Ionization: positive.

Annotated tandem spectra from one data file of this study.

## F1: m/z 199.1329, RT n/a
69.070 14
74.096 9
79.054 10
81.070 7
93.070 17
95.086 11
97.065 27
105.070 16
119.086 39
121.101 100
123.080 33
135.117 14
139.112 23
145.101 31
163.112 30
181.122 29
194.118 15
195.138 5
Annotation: C11H19O3+; most likely C11H18O3 as [M+H]+. No structure assigned.
Assigned peaks: 69.070 = C5H9+ (loss of C6H10O3); 79.054 = C6H7+ (loss of C5H12O3); 81.070 = C6H9+ (loss of C5H10O3); 93.070 = C7H9+ (loss of C4H10O3); 95.086 = C7H11+ (loss of C4H8O3); 97.065 = C6H9O+ (loss of C5H10O2); 105.070 = C8H9+ (loss of C3H10O3); 119.086 = C9H11+ (loss of C2H8O3); 121.101 = C9H13+ (loss of C2H6O3); 123.080 = C8H11O+ (loss of C3H8O2); 135.117 = C10H15+ (loss of CH2O2 + H2O); 139.112 = C9H15O+ (loss of C2H4O2); 145.101 = C11H13+ (loss of 3 H2O); 163.112 = C11H15O+ (loss of 2 H2O); 181.122 = C11H17O2+ (loss of H2O)

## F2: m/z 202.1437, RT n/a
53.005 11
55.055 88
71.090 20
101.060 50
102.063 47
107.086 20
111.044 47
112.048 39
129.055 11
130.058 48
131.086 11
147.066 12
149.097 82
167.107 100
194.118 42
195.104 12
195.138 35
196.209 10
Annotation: The ion is C10H20NO3+.
Assigned peaks: 55.055 = C4H7+ (loss of C6H13NO3); 101.060 = C5H9O2+ (loss of C5H11NO); 107.086 = C8H11+ (loss of C2H9NO3); 111.044 = C6H7O2+ (loss of C4H13NO); 129.055 = C6H9O3+ (loss of C4H11N); 131.086 = C10H11+ (loss of H9NO3); 149.097 = C10H13O+ (loss of 2 H2O + NH3); 167.107 = C10H15O2+ (loss of H2O + NH3)

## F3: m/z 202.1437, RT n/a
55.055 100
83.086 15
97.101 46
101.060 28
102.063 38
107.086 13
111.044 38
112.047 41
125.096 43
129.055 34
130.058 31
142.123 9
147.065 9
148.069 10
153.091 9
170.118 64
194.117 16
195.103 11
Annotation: The ion is C10H20NO3+.
Assigned peaks: 55.055 = C4H7+ (loss of C6H13NO3); 83.086 = C6H11+ (loss of C4H9NO3); 97.101 = C7H13+ (loss of C3H7NO3); 101.060 = C5H9O2+ (loss of C5H11NO); 107.086 = C8H11+ (loss of C2H9NO3); 111.044 = C6H7O2+ (loss of C4H13NO); 125.096 = C8H13O+ (loss of C2H7NO2); 129.055 = C6H9O3+ (loss of C4H11N); 142.123 = C8H16NO+ (loss of C2H4O2); 153.091 = C9H13O2+ (loss of CH7NO); 170.118 = C9H16NO2+ (loss of CH4O)

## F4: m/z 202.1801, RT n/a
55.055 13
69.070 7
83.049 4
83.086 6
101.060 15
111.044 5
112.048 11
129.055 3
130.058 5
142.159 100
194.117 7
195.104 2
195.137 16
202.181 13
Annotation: C11H24NO2+; most likely C11H23NO2 as [M+H]+. No structure assigned.
Assigned peaks: 55.055 = C4H7+ (loss of C7H17NO2); 69.070 = C5H9+ (loss of C6H15NO2); 83.049 = C5H7O+ (loss of C6H17NO); 83.086 = C6H11+ (loss of C5H13NO2); 101.060 = C5H9O2+ (loss of C6H15N); 142.159 = C9H20N+ (loss of C2H4O2); 202.181 = C11H24NO2+ (precursor)

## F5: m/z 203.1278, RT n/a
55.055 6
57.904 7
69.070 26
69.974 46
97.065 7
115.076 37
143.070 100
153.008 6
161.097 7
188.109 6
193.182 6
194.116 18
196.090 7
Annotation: The ion is C10H19O4+.
Assigned peaks: 55.055 = C4H7+ (loss of C6H12O4); 69.070 = C5H9+ (loss of C5H10O4); 97.065 = C6H9O+ (loss of C4H10O3); 115.076 = C6H11O2+ (loss of C4H8O2); 143.070 = C7H11O3+ (loss of C3H8O)

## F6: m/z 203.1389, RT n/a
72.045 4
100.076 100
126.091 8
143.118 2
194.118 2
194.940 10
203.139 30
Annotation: The ion is C9H19N2O3+.
Assigned peaks: 100.076 = C5H10NO+ (loss of C4H9NO2); 126.091 = C7H12NO+ (loss of C2H7NO2); 203.139 = C9H19N2O3+ (precursor)

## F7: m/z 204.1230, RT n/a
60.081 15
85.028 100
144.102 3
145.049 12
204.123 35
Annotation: The ion is C9H18NO4+. Likely class: Carboxylic acids and derivatives.
Assigned peaks: 60.081 = C3H10N+ (loss of C6H8O4); 85.028 = C4H5O2+ (loss of C5H13NO2); 145.049 = C6H9O4+ (loss of C3H9N); 204.123 = C9H18NO4+ (precursor)

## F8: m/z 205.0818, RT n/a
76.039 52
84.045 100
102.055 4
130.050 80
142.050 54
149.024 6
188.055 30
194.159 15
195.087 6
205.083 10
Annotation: Neutral formula C7H12N2O5 ([M+H]+); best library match Glutamylglycine, SMILES NC(CCC(=O)NCC(=O)O)C(=O)O.
Assigned peaks: 76.039 = C2H6NO2+ (loss of C5H7NO3); 84.045 = C4H6NO+ (loss of C3H7NO4); 102.055 = C4H8NO2+ from *CCC(N)C(=O)O; 130.050 = C5H8NO3+ (loss of C2H5NO2); 142.050 = C6H8NO3+ (loss of CH5NO2); 188.055 = C7H10NO5+ (loss of NH3); 205.083 = C7H13N2O5+ (precursor)

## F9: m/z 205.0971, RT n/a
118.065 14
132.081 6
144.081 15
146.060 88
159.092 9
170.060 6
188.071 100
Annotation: Neutral formula C11H12N2O2 ([M+H]+); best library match Tryptophan, SMILES [nH]1cc(CC(N)C(=O)O)c2ccccc12. The spectrum does not separate it from O=C(O)CNCc1c[nH]c2ccccc12.
Assigned peaks: 118.065 = C8H8N+ (loss of C3H5NO2); 132.081 = C9H10N+ (loss of C2H3NO2); 144.081 = C10H10N+ (loss of CH3NO2); 146.060 = C9H8NO+ (loss of C2H5NO); 159.092 = C10H11N2+ (loss of CH2O2); 170.060 = C11H8NO+ (loss of H2O + NH3); 188.071 = C11H10NO2+ (loss of NH3)

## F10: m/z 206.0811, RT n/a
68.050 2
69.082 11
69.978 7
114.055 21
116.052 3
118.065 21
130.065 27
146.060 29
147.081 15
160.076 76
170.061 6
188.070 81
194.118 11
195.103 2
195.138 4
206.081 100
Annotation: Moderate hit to Indolelactic acid, [nH]1cc(CC(O)C(=O)O)c2ccccc12; C11H11NO3 as [M+H]+. The formula is firmer than the structure.
Assigned peaks: 118.065 = C8H8N+ (loss of C3H4O3); 130.065 = C9H8N+ (loss of C2H4O3); 146.060 = C9H8NO+ (loss of C2H4O2); 160.076 = C10H10NO+ (loss of CH2O2); 170.061 = C11H8NO+ (loss of 2 H2O); 188.070 = C11H10NO2+ (loss of H2O); 206.081 = C11H12NO3+ (precursor)

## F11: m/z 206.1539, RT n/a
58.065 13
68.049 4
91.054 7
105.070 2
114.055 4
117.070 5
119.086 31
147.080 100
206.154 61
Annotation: The ion is C13H20NO+.
Assigned peaks: 58.065 = C3H8N+ (loss of C10H12O); 68.049 = C4H6N+ (loss of C9H14O); 91.054 = C7H7+ (loss of C6H13NO); 117.070 = C9H9+ (loss of C4H11NO); 119.086 = C9H11+ (loss of C4H9NO); 147.080 = C10H11O+ (loss of C3H9N); 206.154 = C13H20NO+ (precursor)

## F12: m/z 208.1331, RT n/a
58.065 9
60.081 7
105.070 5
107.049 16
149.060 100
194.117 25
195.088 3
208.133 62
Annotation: The ion is C12H18NO2+.
Assigned peaks: 58.065 = C3H8N+ (loss of C9H10O2); 60.081 = C3H10N+ (loss of C9H8O2); 105.070 = C8H9+ (loss of C4H9NO2); 107.049 = C7H7O+ (loss of C5H11NO); 149.060 = C9H9O2+ (loss of C3H9N); 194.117 = C11H16NO2+ (loss of CH2); 208.133 = C12H18NO2+ (precursor)

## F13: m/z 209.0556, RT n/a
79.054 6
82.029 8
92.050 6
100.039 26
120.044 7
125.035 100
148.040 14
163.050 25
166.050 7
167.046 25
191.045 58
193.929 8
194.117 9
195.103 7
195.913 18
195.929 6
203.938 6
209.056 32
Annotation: The ion is C9H9N2O4+.
Assigned peaks: 79.054 = C6H7+ (loss of C3H2N2O4); 82.029 = C4H4NO+ (loss of C5H5NO3); 92.050 = C6H6N+ (loss of C3H3NO4); 100.039 = C4H6NO2+ (loss of C5H3NO2); 120.044 = C7H6NO+ (loss of C2H3NO3); 125.035 = C5H5N2O2+ (loss of C4H4O2); 148.040 = C8H6NO2+ (loss of CH3NO2); 163.050 = C8H7N2O2+ (loss of CH2O2); 166.050 = C8H8NO3+ (loss of HNCO); 167.046 = C7H7N2O3+ (loss of C2H2O); 191.045 = C9H7N2O3+ (loss of H2O); 209.056 = C9H9N2O4+ (precursor)

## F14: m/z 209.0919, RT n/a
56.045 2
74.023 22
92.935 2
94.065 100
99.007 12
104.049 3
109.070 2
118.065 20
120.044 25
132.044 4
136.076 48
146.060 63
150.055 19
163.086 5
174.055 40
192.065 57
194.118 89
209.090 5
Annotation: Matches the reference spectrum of Kynurenine. Formula C10H12N2O3, ion [M+H]+, structure Nc1ccccc1C(=O)CC(N)C(=O)O. Stereochemistry is not determined.
Assigned peaks: 74.023 = C2H4NO2+ (loss of C8H9NO); 94.065 = C6H8N+ from *c1ccccc1N; 99.007 = C4H3O3+ (loss of C6H10N2); 104.049 = C7H6N+ (loss of C3H7NO3); 118.065 = C8H8N+ (loss of C2H5NO3); 120.044 = C7H6NO+ from *C(=O)c1ccccc1N; 132.044 = C8H6NO+ (loss of C2H7NO2); 136.076 = C8H10NO+ from *CC(=O)c1ccccc1N; 146.060 = C9H8NO+ (loss of CH5NO2); 150.055 = C8H8NO2+ (loss of C2H5NO); 163.086 = C9H11N2O+ (loss of CH2O2); 174.055 = C10H8NO2+ (loss of H2O + NH3); 192.065 = C10H10NO3+ (loss of NH3); 209.090 = C10H13N2O3+ (precursor)

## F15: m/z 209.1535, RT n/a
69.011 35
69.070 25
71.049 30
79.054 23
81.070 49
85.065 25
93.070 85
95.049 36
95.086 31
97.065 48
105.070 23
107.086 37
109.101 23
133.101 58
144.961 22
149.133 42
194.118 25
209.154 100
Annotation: The ion is C13H21O2+.
Assigned peaks: 69.070 = C5H9+ (loss of C8H12O2); 71.049 = C4H7O+ (loss of C9H14O); 79.054 = C6H7+ (loss of C7H14O2); 81.070 = C6H9+ (loss of C7H12O2); 85.065 = C5H9O+ (loss of C8H12O); 93.070 = C7H9+ (loss of C6H12O2); 95.049 = C6H7O+ (loss of C7H14O); 95.086 = C7H11+ (loss of C6H10O2); 97.065 = C6H9O+ (loss of C7H12O); 105.070 = C8H9+ (loss of C5H12O2); 107.086 = C8H11+ (loss of C5H10O2); 109.101 = C8H13+ (loss of C5H8O2); 133.101 = C10H13+ (loss of C3H8O2); 149.133 = C11H17+ (loss of C2H4O2); 209.154 = C13H21O2+ (precursor)

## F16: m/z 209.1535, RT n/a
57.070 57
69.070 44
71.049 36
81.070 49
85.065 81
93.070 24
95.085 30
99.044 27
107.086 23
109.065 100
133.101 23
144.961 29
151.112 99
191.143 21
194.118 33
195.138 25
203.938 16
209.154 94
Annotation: The ion is C13H21O2+.
Assigned peaks: 57.070 = C4H9+ (loss of C9H12O2); 69.070 = C5H9+ (loss of C8H12O2); 71.049 = C4H7O+ (loss of C9H14O); 81.070 = C6H9+ (loss of C7H12O2); 85.065 = C5H9O+ (loss of C8H12O); 93.070 = C7H9+ (loss of C6H12O2); 95.085 = C7H11+ (loss of C6H10O2); 99.044 = C5H7O2+ (loss of C8H14); 107.086 = C8H11+ (loss of C5H10O2); 109.065 = C7H9O+ (loss of C6H12O); 133.101 = C10H13+ (loss of C3H8O2); 151.112 = C10H15O+ (loss of C3H6O); 191.143 = C13H19O+ (loss of H2O); 195.138 = C12H19O2+ (loss of CH2); 209.154 = C13H21O2+ (precursor)

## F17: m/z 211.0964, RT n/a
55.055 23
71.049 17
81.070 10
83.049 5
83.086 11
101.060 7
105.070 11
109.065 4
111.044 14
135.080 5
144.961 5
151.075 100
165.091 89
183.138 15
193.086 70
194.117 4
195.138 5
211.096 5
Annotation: C11H15O4+; most likely C11H14O4 as [M+H]+. No structure assigned.
Assigned peaks: 55.055 = C4H7+ (loss of C7H8O4); 71.049 = C4H7O+ (loss of C7H8O3); 81.070 = C6H9+ (loss of C5H6O4); 83.049 = C5H7O+ (loss of C6H8O3); 83.086 = C6H11+ (loss of C5H4O4); 101.060 = C5H9O2+ (loss of C6H6O2); 105.070 = C8H9+ (loss of C3H6O4); 109.065 = C7H9O+ (loss of C4H6O3); 111.044 = C6H7O2+ (loss of C5H8O2); 135.080 = C9H11O+ (loss of C2H4O3); 151.075 = C9H11O2+ (loss of C2H4O2); 165.091 = C10H13O2+ (loss of CH2O2); 193.086 = C11H13O3+ (loss of H2O); 211.096 = C11H15O4+ (precursor)
Candidates for C11H14O4 [M+H]+, with the chance of each: 3-(3,5-dimethoxyphenyl)propanoic acid, COc1cc(CCC(=O)O)cc(OC)c1 38%; none of these 62%

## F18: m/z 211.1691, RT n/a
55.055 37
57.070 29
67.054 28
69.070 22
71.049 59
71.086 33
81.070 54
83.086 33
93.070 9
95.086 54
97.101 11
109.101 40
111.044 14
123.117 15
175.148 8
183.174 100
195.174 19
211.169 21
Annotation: The ion is C13H23O2+.
Assigned peaks: 55.055 = C4H7+ (loss of C9H16O2); 57.070 = C4H9+ (loss of C9H14O2); 67.054 = C5H7+ (loss of C8H16O2); 69.070 = C5H9+ (loss of C8H14O2); 71.049 = C4H7O+ (loss of C9H16O); 71.086 = C5H11+ (loss of C8H12O2); 81.070 = C6H9+ (loss of C7H14O2); 83.086 = C6H11+ (loss of C7H12O2); 93.070 = C7H9+ (loss of C6H14O2); 95.086 = C7H11+ (loss of C6H12O2); 97.101 = C7H13+ (loss of C6H10O2); 109.101 = C8H13+ (loss of C5H10O2); 111.044 = C6H7O2+ (loss of C7H16); 123.117 = C9H15+ (loss of C4H8O2); 175.148 = C13H19+ (loss of 2 H2O); 183.174 = C12H23O+ (loss of CO); 211.169 = C13H23O2+ (precursor)

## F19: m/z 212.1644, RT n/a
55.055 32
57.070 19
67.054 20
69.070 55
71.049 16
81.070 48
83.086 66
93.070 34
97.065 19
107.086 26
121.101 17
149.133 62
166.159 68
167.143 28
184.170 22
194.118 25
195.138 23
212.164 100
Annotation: Level 3: related to the [M+H-H2O]+ ion of Dodecanedioic acid, O=C(O)CCCCCCCCCCC(=O)O, with +HN -O (-0.9840 Da). (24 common, 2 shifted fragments) That gives C12H22NO2+. The link is tentative.
Assigned peaks: 55.055 = C4H7+ (loss of C8H15NO2); 57.070 = C4H9+ (loss of C8H13NO2); 67.054 = C5H7+ (loss of C7H15NO2); 69.070 = C5H9+ (loss of C7H13NO2); 71.049 = C4H7O+ (loss of C8H15NO); 81.070 = C6H9+ (loss of C6H13NO2); 83.086 = C6H11+ (loss of C6H11NO2); 93.070 = C7H9+ (loss of C5H13NO2); 97.065 = C6H9O+ (loss of C6H13NO); 107.086 = C8H11+ (loss of C4H11NO2); 121.101 = C9H13+ (loss of C3H9NO2); 149.133 = C11H17+ (loss of CH5NO2); 166.159 = C11H20N+ (loss of CH2O2); 167.143 = C11H19O+ (loss of CH3NO); 212.164 = C12H22NO2+ (precursor)

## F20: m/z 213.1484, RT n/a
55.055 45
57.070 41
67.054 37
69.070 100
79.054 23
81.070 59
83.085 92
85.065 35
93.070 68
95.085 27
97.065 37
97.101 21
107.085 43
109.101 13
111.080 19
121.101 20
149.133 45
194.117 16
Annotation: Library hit: Dodecanedioic acid; C12H22O4; [M+H-H2O]+; O=C(O)CCCCCCCCCCC(=O)O. The spectrum does not place double bonds or branches.
Assigned peaks: 55.055 = C4H7+ (loss of C8H14O3); 57.070 = C4H9+ (loss of C8H12O3); 67.054 = C5H7+ (loss of C7H14O3); 69.070 = C5H9+ (loss of C7H12O3); 79.054 = C6H7+ (loss of C6H14O3); 81.070 = C6H9+ (loss of C6H12O3); 83.085 = C6H11+ (loss of C6H10O3); 85.065 = C5H9O+ (loss of C7H12O2); 93.070 = C7H9+ (loss of C5H12O3); 95.085 = C7H11+ (loss of C5H10O3); 97.065 = C6H9O+ (loss of C6H12O2); 97.101 = C7H13+ (loss of C5H8O3); 107.085 = C8H11+ (loss of C4H10O3); 109.101 = C8H13+ (loss of C4H8O3); 111.080 = C7H11O+ (loss of C5H10O2); 121.101 = C9H13+ (loss of C3H8O3); 149.133 = C11H17+ (loss of CH2O2 + H2O)

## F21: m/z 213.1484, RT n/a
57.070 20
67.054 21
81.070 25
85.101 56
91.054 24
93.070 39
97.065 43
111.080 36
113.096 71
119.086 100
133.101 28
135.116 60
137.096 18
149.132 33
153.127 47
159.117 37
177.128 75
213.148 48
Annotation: The ion is C12H21O3+.
Assigned peaks: 57.070 = C4H9+ (loss of C8H12O3); 67.054 = C5H7+ (loss of C7H14O3); 81.070 = C6H9+ (loss of C6H12O3); 85.101 = C6H13+ (loss of C6H8O3); 91.054 = C7H7+ (loss of C5H14O3); 93.070 = C7H9+ (loss of C5H12O3); 97.065 = C6H9O+ (loss of C6H12O2); 111.080 = C7H11O+ (loss of C5H10O2); 113.096 = C7H13O+ (loss of C5H8O2); 119.086 = C9H11+ (loss of C3H10O3); 133.101 = C10H13+ (loss of C2H8O3); 135.116 = C10H15+ (loss of C2H6O3); 137.096 = C9H13O+ (loss of C3H8O2); 149.132 = C11H17+ (loss of CH2O2 + H2O); 153.127 = C10H17O+ (loss of C2H4O2); 159.117 = C12H15+ (loss of 3 H2O); 177.128 = C12H17O+ (loss of 2 H2O); 213.148 = C12H21O3+ (precursor)

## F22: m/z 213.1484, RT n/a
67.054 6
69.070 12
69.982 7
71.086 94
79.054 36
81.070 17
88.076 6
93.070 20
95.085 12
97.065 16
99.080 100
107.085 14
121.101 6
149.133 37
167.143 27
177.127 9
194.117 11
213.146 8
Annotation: C12H21O3+; most likely C12H20O3 as [M+H]+. No structure assigned.
Assigned peaks: 67.054 = C5H7+ (loss of C7H14O3); 69.070 = C5H9+ (loss of C7H12O3); 71.086 = C5H11+ (loss of C7H10O3); 79.054 = C6H7+ (loss of C6H14O3); 81.070 = C6H9+ (loss of C6H12O3); 93.070 = C7H9+ (loss of C5H12O3); 95.085 = C7H11+ (loss of C5H10O3); 97.065 = C6H9O+ (loss of C6H12O2); 99.080 = C6H11O+ (loss of C6H10O2); 107.085 = C8H11+ (loss of C4H10O3); 121.101 = C9H13+ (loss of C3H8O3); 149.133 = C11H17+ (loss of CH2O2 + H2O); 167.143 = C11H19O+ (loss of CH2O2); 177.127 = C12H17O+ (loss of 2 H2O); 213.146 = C12H21O3+ (precursor)

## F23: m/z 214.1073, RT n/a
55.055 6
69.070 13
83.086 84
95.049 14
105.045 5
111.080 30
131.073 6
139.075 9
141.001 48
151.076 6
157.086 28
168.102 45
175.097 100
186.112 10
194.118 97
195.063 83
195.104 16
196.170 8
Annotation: The ion is C10H16NO4+.
Assigned peaks: 55.055 = C4H7+ (loss of C6H9NO4); 69.070 = C5H9+ (loss of C5H7NO4); 83.086 = C6H11+ (loss of C4H5NO4); 95.049 = C6H7O+ (loss of C4H9NO3); 111.080 = C7H11O+ (loss of C3H5NO3); 139.075 = C8H11O2+ (loss of C2H5NO2); 151.076 = C9H11O2+ (loss of CH5NO2); 157.086 = C8H13O3+ (loss of C2H3NO); 168.102 = C9H14NO2+ (loss of CH2O2); 175.097 = C8H15O4+ (loss of C2HN); 186.112 = C9H16NO3+ (loss of CO)
Candidates, with the chance of each: Suberyl glycine, O=C(O)CCCCCCC(=O)NCC(=O)O as [M+H-H2O]+ 30%; N#CCOC(=O)CCCCCCC(=O)O as [M+H]+ (in silico) 4%; none of these 66%

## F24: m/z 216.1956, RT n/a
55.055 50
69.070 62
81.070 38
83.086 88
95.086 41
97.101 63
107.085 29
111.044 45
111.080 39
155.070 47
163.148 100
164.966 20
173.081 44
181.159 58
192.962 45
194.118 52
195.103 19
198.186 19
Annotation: The ion is C12H26NO2+.
Assigned peaks: 55.055 = C4H7+ (loss of C8H19NO2); 69.070 = C5H9+ (loss of C7H17NO2); 81.070 = C6H9+ (loss of C6H17NO2); 83.086 = C6H11+ (loss of C6H15NO2); 95.086 = C7H11+ (loss of C5H15NO2); 97.101 = C7H13+ (loss of C5H13NO2); 107.085 = C8H11+ (loss of C4H15NO2); 111.080 = C7H11O+ (loss of C5H15NO); 163.148 = C12H19+ (loss of 2 H2O + NH3); 181.159 = C12H21O+ (loss of H2O + NH3); 198.186 = C12H24NO+ (loss of H2O)
Candidates, with the chance of each: gamma-Dodecalactone, CCCCCCCCC1CCC(=O)O1 as [M+NH4]+ 6%; 12-Aminododecanoic acid, NCCCCCCCCCCCC(=O)O as [M+H]+ 4%; none of these 90%

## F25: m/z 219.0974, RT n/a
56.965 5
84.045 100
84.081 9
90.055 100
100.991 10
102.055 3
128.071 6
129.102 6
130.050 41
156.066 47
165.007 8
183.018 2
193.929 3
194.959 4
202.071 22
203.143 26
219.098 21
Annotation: Formula C8H14N2O5, ion [M+H]+. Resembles Gamma-Glutamylalanine (CC(NC(=O)CCC(N)C(=O)O)C(=O)O) but not peak for peak; possibly an isomer.
Assigned peaks: 84.045 = C4H6NO+ (loss of C4H9NO4); 90.055 = C3H8NO2+ (loss of C5H7NO3); 102.055 = C4H8NO2+ (loss of C4H7NO3); 128.071 = C6H10NO2+ (loss of C2H5NO3); 130.050 = C5H8NO3+ (loss of C3H7NO2); 156.066 = C7H10NO3+ (loss of CH5NO2); 202.071 = C8H12NO5+ (loss of NH3); 219.098 = C8H15N2O5+ (precursor)

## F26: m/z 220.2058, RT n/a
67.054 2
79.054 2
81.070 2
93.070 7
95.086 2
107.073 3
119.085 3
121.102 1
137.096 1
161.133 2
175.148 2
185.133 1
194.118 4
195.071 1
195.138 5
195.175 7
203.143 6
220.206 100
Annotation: The ion is C15H26N+.
Assigned peaks: 67.054 = C5H7+ (loss of C10H19N); 79.054 = C6H7+ (loss of C9H19N); 81.070 = C6H9+ (loss of C9H17N); 93.070 = C7H9+ (loss of C8H17N); 95.086 = C7H11+ (loss of C8H15N); 107.073 = C7H9N+•; 119.085 = C9H11+ (loss of C6H15N); 121.102 = C9H13+ (loss of C6H13N); 161.133 = C12H17+ (loss of C3H9N); 175.148 = C13H19+ (loss of C2H7N); 220.206 = C15H26N+ (precursor)

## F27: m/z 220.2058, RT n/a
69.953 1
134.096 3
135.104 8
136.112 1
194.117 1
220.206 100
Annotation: The ion is C15H26N+.
Assigned peaks: 134.096 = C9H12N+ (loss of C6H14); 135.104 = C9H13N+•; 136.112 = C9H14N+ (loss of C6H12); 220.206 = C15H26N+ (precursor)

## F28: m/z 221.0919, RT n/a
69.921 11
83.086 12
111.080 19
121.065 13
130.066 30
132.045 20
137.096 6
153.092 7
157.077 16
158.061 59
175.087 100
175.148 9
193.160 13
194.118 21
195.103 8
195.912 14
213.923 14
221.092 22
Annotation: C11H13N2O3+; most likely C11H12N2O3 as [M+H]+. No structure assigned.
Assigned peaks: 111.080 = C7H11O+ (loss of C4H2N2O2); 121.065 = C8H9O+ (loss of C3H4N2O2); 130.066 = C9H8N+ (loss of C2H5NO3); 132.045 = C8H6NO+ (loss of C3H7NO2); 137.096 = C9H13O+ (loss of C2N2O2); 153.092 = C9H13O2+ (loss of C2N2O); 157.077 = C10H9N2+ (loss of CH2O2 + H2O); 158.061 = C10H8NO+ (loss of CH5NO2); 175.087 = C10H11N2O+ (loss of CH2O2); 221.092 = C11H13N2O3+ (precursor)
Candidates for C11H12N2O3 [M+H]+, with the chance of each: Oxindolylalanine, NC(CC1C(=O)Nc2ccccc21)C(=O)O 51%; O=C(O)C1CC2c3ccccc3NOC2N1 5%; none of these 44%

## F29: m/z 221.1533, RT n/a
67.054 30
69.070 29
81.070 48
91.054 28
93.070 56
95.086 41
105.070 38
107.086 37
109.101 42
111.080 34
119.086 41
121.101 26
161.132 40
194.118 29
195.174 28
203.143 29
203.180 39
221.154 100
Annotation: The ion is C14H21O2+.
Assigned peaks: 67.054 = C5H7+ (loss of C9H14O2); 69.070 = C5H9+ (loss of C9H12O2); 81.070 = C6H9+ (loss of C8H12O2); 91.054 = C7H7+ (loss of C7H14O2); 93.070 = C7H9+ (loss of C7H12O2); 95.086 = C7H11+ (loss of C7H10O2); 105.070 = C8H9+ (loss of C6H12O2); 107.086 = C8H11+ (loss of C6H10O2); 109.101 = C8H13+ (loss of C6H8O2); 111.080 = C7H11O+ (loss of C7H10O); 119.086 = C9H11+ (loss of C5H10O2); 121.101 = C9H13+ (loss of C5H8O2); 161.132 = C12H17+ (loss of C2H4O2); 203.143 = C14H19O+ (loss of H2O); 221.154 = C14H21O2+ (precursor)
